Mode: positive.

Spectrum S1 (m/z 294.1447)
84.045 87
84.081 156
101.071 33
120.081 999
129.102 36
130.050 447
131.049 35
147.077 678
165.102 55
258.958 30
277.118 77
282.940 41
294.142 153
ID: C14H19N3O4, seen as [M+H]+. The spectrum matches Phe-Gln, NC(=O)CCC(NC(=O)C(N)Cc1ccccc1)C(=O)O (MSI level 2). (Carboxylic acids and derivatives). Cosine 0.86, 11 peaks. Retention 1.2 min.
Annotated peaks: 84.045: C4H6NO+; 84.081: C5H10N+; 101.071: C4H9N2O+ loss of C10H11NO3; 120.081: C8H10N+ phenylalanine immonium; 129.102: C6H13N2O+ loss of C8H7NO3; 130.050: C5H8NO3+ loss of C9H12N2O; 131.049: C9H7O+ loss of C5H13N3O3; 147.077: C5H11N2O3+ loss of C9H9NO; 165.102: C9H13N2O+ loss of C5H7NO3; 277.118: C14H17N2O4+ loss of NH3; 294.142: C14H20N3O4+ precursor

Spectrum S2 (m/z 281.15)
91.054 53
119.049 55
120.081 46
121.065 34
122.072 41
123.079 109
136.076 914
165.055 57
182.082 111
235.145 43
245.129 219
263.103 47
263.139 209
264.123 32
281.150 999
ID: C14H20N2O4, [M+H]+: Tyrosyl-Valine or an isomer (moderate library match). CC(C)C(NC(=O)C(N)Cc1ccc(O)cc1)C(=O)O. Compound class: Organic acids and derivatives / Carboxylic acids and derivatives. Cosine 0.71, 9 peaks. Retention 1.9 min.
Annotated peaks: 91.054: C7H7+ loss of C7H14N2O4; 119.049: C8H7O+ loss of C6H14N2O3; 120.081: C8H10N+ loss of C6H11NO4; 121.065: C8H9O+ loss of C6H12N2O3; 136.076: C8H10NO+ loss of C6H11NO3; 235.145: C13H19N2O2+ loss of CH2O2; 263.139: C14H19N2O3+ loss of H2O; 264.123: C14H18NO4+ loss of NH3; 281.150: C14H21N2O4+ precursor

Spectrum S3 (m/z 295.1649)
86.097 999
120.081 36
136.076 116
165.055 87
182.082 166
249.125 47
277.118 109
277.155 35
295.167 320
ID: Formula C15H22N2O4, ion [M+H]+. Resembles Ile-Tyr (CCC(C)C(N)C(=O)NC(Cc1ccc(O)cc1)C(=O)O) but not peak for peak; possibly an isomer. Class: Carboxylic acids and derivatives. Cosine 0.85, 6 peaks. Retention 2.8 min.
Annotated peaks: 86.097: C5H12N+; 120.081: C8H10N+ loss of C7H13NO4; 136.076: C8H10NO+ loss of C7H13NO3; 165.055: C9H9O3+ loss of C6H14N2O; 182.082: C9H12NO3+ loss of C6H11NO; 295.167: C15H23N2O4+ precursor

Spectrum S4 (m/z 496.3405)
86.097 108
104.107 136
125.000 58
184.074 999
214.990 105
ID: lysophosphatidylcholine; LPC 16:0; C24H50NO7P; [M+H]+. Retention 10.2 min.
Annotated peaks: 86.097: C5H12N+; 104.107: C5H14NO+; 125.000: C2H6O4P+; 184.074: C5H15NO4P+

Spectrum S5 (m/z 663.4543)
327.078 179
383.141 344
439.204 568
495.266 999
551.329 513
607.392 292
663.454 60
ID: C42H63O4P, seen as [M+H]+. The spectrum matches Tris(2,4-di-tert-butylphenyl)phosphate, CC(C)(C)c1ccc(OP(=O)(Oc2ccc(C(C)(C)C)cc2C(C)(C)C)Oc2ccc(C(C)(C)C)cc2C(C)(C)C)c(C(C)(C)C)c1 (MSI level 2). Class: Organic acids and derivatives > Organic phosphoric acids and derivatives. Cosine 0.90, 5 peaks. Retention 11.4 min.
Annotated peaks: 383.141: C22H24O4P+; 439.204: C26H32O4P+; 495.266: C30H40O4P+ loss of C12H24; 551.329: C34H48O4P+ loss of C8H16; 607.392: C38H56O4P+ loss of C4H8; 663.454: C42H64O4P+ precursor

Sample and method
Organism listed for the study: Pseudonitzschia
Acquired on: Q-Exactive
Extract: unfiltered
Material: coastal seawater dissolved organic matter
Setting: coastal seawater site
Project: Pseudonitzschia Metabolomes
Repository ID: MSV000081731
